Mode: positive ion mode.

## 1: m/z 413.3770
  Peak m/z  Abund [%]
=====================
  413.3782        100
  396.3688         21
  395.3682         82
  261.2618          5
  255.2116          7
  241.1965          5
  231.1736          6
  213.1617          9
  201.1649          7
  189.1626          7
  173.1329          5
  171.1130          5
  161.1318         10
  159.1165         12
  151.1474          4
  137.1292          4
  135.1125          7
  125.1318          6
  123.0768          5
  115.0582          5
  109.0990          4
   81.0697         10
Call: Composition C29H49O+; not identified further. Observed at 470 s.
Candidates for C29H48O [M+H]+, with the chance of each: 4,4-dimethyl-8,14-cholestadien-3beta-ol, CC(C)CCCC(C)C1CC=C2C3=C(CCC21C)C1(C)CCC(O)C(C)(C)C1CC3: 9% | CC(C)CCCC(C)C1CCC2C3=CC=C4CCC(O)CCC4(C)C(CCC21C)C3: 4% | 24-methylene-25-methyl-cholest-7-en-3beta-ol, C=C(CCC(C)C1CCC2C3=CCC4CC(O)CCC4(C)C3CCC21C)C(C)(C)C: 3% | not listed: 84%
Peak formulas, by exact mass: 81.0697: C6H9+ | 125.1318: C9H17+ | 151.1474: C11H19+ | 159.1165: C12H15+ | 161.1318: C12H17+ | 173.1329: C13H17+ | 201.1649: C15H21+ | 231.1736: C16H23O+ | 255.2116: C19H27+ | 395.3682: C29H47+ | 413.3782: C29H49O+ precursor

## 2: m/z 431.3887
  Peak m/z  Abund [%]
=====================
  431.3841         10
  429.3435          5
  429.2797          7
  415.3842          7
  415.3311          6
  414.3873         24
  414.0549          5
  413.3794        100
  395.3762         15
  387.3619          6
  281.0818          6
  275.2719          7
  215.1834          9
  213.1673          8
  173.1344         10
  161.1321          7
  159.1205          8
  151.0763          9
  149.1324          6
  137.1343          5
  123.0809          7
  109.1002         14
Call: Composition C29H51O2+; not identified further. Observed at 470 s.
Peak formulas, by exact mass: 123.0809: C8H11O+ | 149.1324: C11H17+ | 151.0763: C9H11O2+ | 161.1321: C12H17+ | 275.2719: C20H35+ | 387.3619: C27H47O+ | 413.3794: C29H49O+ | 414.3873: C29H50O+• | 431.3841: C29H51O2+ precursor

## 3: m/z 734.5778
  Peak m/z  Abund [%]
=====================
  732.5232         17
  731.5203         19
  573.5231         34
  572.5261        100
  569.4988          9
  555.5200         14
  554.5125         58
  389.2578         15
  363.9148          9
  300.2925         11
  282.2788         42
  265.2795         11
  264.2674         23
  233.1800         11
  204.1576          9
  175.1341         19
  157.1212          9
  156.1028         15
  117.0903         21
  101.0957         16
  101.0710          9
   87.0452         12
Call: Ion C40H80NO10+, likely [M+H]+ of C40H79NO10; structure open. Observed at 511 s.
Peak formulas, by exact mass: 101.0957: C6H13O+ | 117.0903: C6H13O2+ | 156.1028: C8H14NO2+ | 264.2674: C18H34N+ | 282.2788: C18H36NO+ | 389.2578: C23H35NO4+• | 554.5125: C34H68NO4+ | 572.5261: C34H70NO5+ | 573.5231: C38H69O3+

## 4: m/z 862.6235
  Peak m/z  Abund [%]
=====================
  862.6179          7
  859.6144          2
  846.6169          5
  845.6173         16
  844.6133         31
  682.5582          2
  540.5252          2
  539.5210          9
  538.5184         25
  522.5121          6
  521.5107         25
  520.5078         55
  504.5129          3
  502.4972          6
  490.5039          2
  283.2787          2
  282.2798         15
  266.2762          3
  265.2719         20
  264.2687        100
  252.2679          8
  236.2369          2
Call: [M+H]+ of Hex2Cer 18:1;O2/16:0, C46H87NO13; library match, given at the level the spectrum supports. Double-bond positions are not determined. Observed at 519 s.
Peak formulas, by exact mass: 252.2679: C17H34N+ | 264.2687: C18H34N+ | 282.2798: C18H36NO+ | 502.4972: C34H64NO+ | 504.5129: C34H66NO+ | 520.5078: C34H66NO2+ | 538.5184: C34H68NO3+ | 682.5582: C40H76NO7+ | 844.6133: C46H86NO12+ | 862.6179: C46H88NO13+ precursor

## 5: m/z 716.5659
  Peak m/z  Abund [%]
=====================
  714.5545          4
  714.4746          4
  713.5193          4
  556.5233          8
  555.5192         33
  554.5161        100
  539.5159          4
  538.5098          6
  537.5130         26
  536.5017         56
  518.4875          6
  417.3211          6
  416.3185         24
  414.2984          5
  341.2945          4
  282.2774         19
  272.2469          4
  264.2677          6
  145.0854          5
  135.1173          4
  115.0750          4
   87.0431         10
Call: Lipid HexCer 34:0;O4 (C40H79NO10, [M+H-H2O]+); chains and positions are not fixed. Observed at 519 s.
Peak formulas, by exact mass: 115.0750: C6H11O2+ | 135.1173: C10H15+ | 145.0854: C7H13O3+ | 264.2677: C18H34N+ | 536.5017: C34H66NO3+ | 554.5161: C34H68NO4+

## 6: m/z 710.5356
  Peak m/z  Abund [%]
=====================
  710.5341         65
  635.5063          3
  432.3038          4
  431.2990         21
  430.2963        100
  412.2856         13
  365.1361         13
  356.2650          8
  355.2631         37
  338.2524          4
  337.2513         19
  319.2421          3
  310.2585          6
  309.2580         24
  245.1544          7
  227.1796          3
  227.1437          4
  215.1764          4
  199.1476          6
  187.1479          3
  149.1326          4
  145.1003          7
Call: Ion C44H72NO6+, likely [M+H]+ of C44H71NO6; structure open. Observed at 532 s.
Candidates for C44H71NO6 [M+H]+, with the chance of each: CCCCCC=CCC=CCCCCCCCC(=O)OC1CCC2(C)C(CCC3C2CC(=O)C2(C)C(C(C)CCC(=O)NCC(=O)O)CCC32)C1 (in silico): 17% | not listed: 83%
Peak formulas, by exact mass: 145.1003: C11H13+ | 199.1476: C15H19+ | 245.1544: C16H21O2+ | 309.2580: C23H33+ | 337.2513: C24H33O+ | 355.2631: C24H35O2+ | 412.2856: C26H38NO3+ | 430.2963: C26H40NO4+ | 710.5341: C44H72NO6+ precursor

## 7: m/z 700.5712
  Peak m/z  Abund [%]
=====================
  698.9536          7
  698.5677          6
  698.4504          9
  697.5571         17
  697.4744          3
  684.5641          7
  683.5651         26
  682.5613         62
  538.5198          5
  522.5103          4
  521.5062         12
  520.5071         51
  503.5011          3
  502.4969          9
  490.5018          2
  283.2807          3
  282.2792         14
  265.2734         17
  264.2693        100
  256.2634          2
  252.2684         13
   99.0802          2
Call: Level 3: HexCer 18:1;O2/16:0 | C40H77NO8 | [M+H]+. Observed at 540 s.
Peak formulas, by exact mass: 252.2684: C17H34N+ | 264.2693: C18H34N+ | 282.2792: C18H36NO+ | 502.4969: C34H64NO+ | 520.5071: C34H66NO2+ | 521.5062: C38H65+ | 538.5198: C34H68NO3+ | 682.5613: C40H76NO7+

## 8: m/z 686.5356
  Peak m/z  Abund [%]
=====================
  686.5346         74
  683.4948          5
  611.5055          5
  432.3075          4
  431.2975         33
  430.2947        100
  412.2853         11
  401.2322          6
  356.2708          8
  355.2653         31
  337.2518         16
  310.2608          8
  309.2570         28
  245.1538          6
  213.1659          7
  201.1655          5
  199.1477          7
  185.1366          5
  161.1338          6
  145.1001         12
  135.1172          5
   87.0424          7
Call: Ion C42H72NO6+, likely [M+H]+ of C42H71NO6; structure open. Observed at 555 s.
Candidates for C42H71NO6 [M+H]+, with the chance of each: CCCCCCCCCCCCCCCC(=O)OC1CCC2(C)C(CCC3C2CC(=O)C2(C)C(C(C)CCC(=O)NCC(=O)O)CCC32)C1 (in silico): 18% | not listed: 82%
Peak formulas, by exact mass: 135.1172: C10H15+ | 199.1477: C15H19+ | 245.1538: C16H21O2+ | 309.2570: C23H33+ | 337.2518: C24H33O+ | 401.2322: C24H33O5+ | 412.2853: C26H38NO3+ | 430.2947: C26H40NO4+ | 611.5055: C40H67O4+ | 686.5346: C42H72NO6+ precursor

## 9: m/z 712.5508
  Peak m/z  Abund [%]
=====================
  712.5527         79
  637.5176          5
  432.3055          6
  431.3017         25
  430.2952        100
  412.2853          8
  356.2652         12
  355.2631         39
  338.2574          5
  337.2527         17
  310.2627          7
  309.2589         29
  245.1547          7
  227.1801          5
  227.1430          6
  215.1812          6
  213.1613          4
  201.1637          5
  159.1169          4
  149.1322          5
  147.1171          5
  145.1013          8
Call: Ion C44H74NO6+, likely [M+H]+ of C44H73NO6; structure open. Observed at 556 s.
Candidates for C44H73NO6 [M+H]+, with the chance of each: CCCCCCCCC=CCCCCCCCC(=O)OC1CCC2(C)C(CCC3C2CC(=O)C2(C)C(C(C)CCC(=O)NCC(=O)O)CCC32)C1 (in silico): 16% | not listed: 84%
Peak formulas, by exact mass: 145.1013: C11H13+ | 147.1171: C11H15+ | 149.1322: C11H17+ | 159.1169: C12H15+ | 201.1637: C15H21+ | 227.1430: C16H19O+ | 227.1801: C17H23+ | 245.1547: C16H21O2+ | 309.2589: C23H33+ | 337.2527: C24H33O+ | 355.2631: C24H35O2+ | 412.2853: C26H38NO3+ | 430.2952: C26H40NO4+ | 431.3017: C26H41NO4+• | 637.5176: C42H69O4+ | 712.5527: C44H74NO6+ precursor

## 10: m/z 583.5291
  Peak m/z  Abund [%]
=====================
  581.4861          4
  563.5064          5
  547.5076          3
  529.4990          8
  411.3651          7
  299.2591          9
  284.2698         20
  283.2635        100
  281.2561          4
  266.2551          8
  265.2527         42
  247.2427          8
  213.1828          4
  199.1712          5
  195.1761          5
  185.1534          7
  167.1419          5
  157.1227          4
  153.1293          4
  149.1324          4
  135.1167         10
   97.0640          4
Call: Composition C36H71O5+; not identified further. Class: Fatty Acyls. Observed at 572 s.
Peak formulas, by exact mass: 135.1167: C10H15+ | 149.1324: C11H17+ | 185.1534: C11H21O2+ | 247.2427: C18H31+ | 265.2527: C18H33O+ | 283.2635: C18H35O2+ | 299.2591: C18H35O3+ | 529.4990: C36H65O2+

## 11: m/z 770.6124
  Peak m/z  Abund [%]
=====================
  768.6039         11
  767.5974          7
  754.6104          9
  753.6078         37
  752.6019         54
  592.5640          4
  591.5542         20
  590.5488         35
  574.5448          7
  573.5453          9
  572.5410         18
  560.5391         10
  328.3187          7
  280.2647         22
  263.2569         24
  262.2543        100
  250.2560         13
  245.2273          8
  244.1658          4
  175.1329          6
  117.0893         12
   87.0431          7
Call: Lipid HexCer 38:2;O3 (C44H83NO9, [M+H]+); chains and positions are not fixed. Observed at 578 s.
Peak formulas, by exact mass: 87.0431: C4H7O2+ | 175.1329: C9H19O3+ | 245.2273: C18H29+ | 262.2543: C18H32N+ | 280.2647: C18H34NO+ | 560.5391: C37H70NO2+ | 572.5410: C38H70NO2+ | 590.5488: C38H72NO3+ | 592.5640: C38H74NO3+ | 752.6019: C44H82NO8+ | 753.6078: C44H83NO8+•

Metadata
Organism: Homo sapiens
Instrument: maXis
Material: feces
Title: Danone fermentation study
